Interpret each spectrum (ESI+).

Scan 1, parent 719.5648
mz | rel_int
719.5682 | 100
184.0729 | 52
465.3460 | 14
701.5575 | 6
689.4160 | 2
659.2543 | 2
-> Likely formula C39H79N2O7P ([M+H]+, ion C39H80N2O7P+). RT = 4.8 min.
Assigned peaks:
  719.5682 C39H80N2O7P+ (precursor)
  701.5575 C39H78N2O6P+ (H2O lost)
  465.3460 C23H50N2O5P+
  184.0729 C5H15NO4P+

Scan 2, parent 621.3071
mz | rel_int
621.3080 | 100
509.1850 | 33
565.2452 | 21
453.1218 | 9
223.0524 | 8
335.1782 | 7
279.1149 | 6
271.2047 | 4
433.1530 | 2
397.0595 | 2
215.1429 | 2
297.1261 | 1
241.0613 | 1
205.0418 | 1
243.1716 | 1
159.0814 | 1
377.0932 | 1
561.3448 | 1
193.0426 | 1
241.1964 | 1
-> Likely formula C33H50O7P2 ([M+H]+, ion C33H51O7P2+). Likely class: Benzene and substituted derivatives. RT = 4.9 min.
Possible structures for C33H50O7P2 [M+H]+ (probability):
  30% CC(C)(C)c1ccc(OP2OCC3(CO2)COP(=O)(Oc2ccc(C(C)(C)C)cc2C(C)(C)C)OC3)c(C(C)(C)C)c1
  4% CC(C)(C)c1ccc(OP2(=O)OCC3(CO2)COP(=O)(c2ccc(C(C)(C)C)cc2C(C)(C)C)OC3)c(C(C)(C)C)c1 (in silico)
  66% none of these
Assigned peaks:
  621.3080 C33H51O7P2+ (precursor)
  565.2452 C29H43O7P2+ (C4H8 lost)
  509.1850 C25H35O7P2+
  453.1218 C21H27O7P2+
  433.1530 C19H31O7P2+
  397.0595 C17H19O7P2+
  279.1149 C15H20O3P+
  271.2047 C19H27O+
  223.0524 C11H12O3P+
  215.1429 C15H19O+

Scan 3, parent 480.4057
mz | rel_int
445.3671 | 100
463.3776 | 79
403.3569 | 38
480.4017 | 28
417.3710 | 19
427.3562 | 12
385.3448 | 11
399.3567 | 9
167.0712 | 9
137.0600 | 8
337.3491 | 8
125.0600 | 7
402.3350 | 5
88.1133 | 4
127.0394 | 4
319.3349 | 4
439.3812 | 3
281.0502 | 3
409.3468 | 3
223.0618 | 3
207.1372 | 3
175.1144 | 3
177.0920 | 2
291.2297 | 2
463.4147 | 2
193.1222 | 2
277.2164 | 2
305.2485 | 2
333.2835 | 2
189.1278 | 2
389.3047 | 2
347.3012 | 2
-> Likely formula C29H50O4 ([M+NH4]+, ion C29H54NO4+). RT = 5.0 min.
Possible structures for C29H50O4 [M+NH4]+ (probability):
  11% Alpha-Tocospiro A, CC(=O)C1(O)C(C)=C(C)C(=O)C12CCC(C)(CCCC(C)CCCC(C)CCCC(C)C)O2
  7% CC(=O)C12OC(C)(CCCC(C)CCCC(C)CCCC(C)C)CCC1(O)C(=O)C(C)=C2C
  82% none of these
Assigned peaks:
  480.4017 C29H54NO4+ (precursor)
  463.3776 C29H51O4+ (NH3 lost)
  445.3671 C29H49O3+ (H2O + NH3 lost)
  427.3562 C29H47O2+ (2 H2O + NH3 lost)
  417.3710 C28H49O2+ (CH5NO2 lost)
  403.3569 C27H47O2+ (C2H7NO2 lost)
  402.3350 C26H44NO2+ (C3H10O2 lost)
  385.3448 C27H45O+ (C2H9NO3 lost)
  337.3491 C23H45O+
  167.0712 C9H11O3+
  137.0600 C8H9O2+
  125.0600 C7H9O2+

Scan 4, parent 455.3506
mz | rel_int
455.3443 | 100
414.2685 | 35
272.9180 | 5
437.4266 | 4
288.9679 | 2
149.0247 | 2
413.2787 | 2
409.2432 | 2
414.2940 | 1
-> No confident match or formula. RT = 5.0 min

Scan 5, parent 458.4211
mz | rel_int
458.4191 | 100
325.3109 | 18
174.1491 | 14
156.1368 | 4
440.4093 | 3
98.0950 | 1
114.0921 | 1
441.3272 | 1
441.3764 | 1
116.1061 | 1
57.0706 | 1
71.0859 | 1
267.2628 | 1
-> Likely formula C27H55NO4 ([M+H]+, ion C27H56NO4+). RT = 5.0 min.
Possible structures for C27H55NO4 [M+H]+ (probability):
  10% CCCCCCCCCCCCCCCCCC(=O)OC(C)CN(CC(C)O)CC(C)O (in silico)
  90% none of these
Assigned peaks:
  458.4191 C27H56NO4+ (precursor)
  440.4093 C27H54NO3+ (H2O lost)
  325.3109 C21H41O2+
  174.1491 C9H20NO2+

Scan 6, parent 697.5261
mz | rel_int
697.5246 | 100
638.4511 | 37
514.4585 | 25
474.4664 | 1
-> [M+Na]+ of SM 32:1;O2, C37H75N2O6P. RT = 5.1 min.
Assigned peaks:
  697.5246 C37H75N2NaO6P+ (precursor)
  638.4511 C34H66NNaO6P+ (C3H9N lost)

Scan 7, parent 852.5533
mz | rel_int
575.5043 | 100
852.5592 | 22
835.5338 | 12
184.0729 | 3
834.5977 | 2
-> Likely formula C43H79O13P ([M+NH4]+, ion C43H83NO13P+). RT = 5.3 min.
Assigned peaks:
  852.5592 C43H83NO13P+ (precursor)
  835.5338 C43H80O13P+ (NH3 lost)
  575.5043 C37H67O4+

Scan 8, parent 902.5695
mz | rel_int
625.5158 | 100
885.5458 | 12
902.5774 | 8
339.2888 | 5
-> Likely formula C47H81O13P ([M+NH4]+, ion C47H85NO13P+). RT = 5.4 min.
Assigned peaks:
  902.5774 C47H85NO13P+ (precursor)
  885.5458 C47H82O13P+ (NH3 lost)
  339.2888 C21H39O3+

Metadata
Sample origin: Homo sapiens
Study design: Plasma lipidomics of patients with metabolic syndrome across several clinic visits, compared with control subjects. Pooled plasma, experiment pools and lipid standards serve as quality controls.
Run details: material: plasma; time: visit 3; clinical group: metabolic syndrome
Study: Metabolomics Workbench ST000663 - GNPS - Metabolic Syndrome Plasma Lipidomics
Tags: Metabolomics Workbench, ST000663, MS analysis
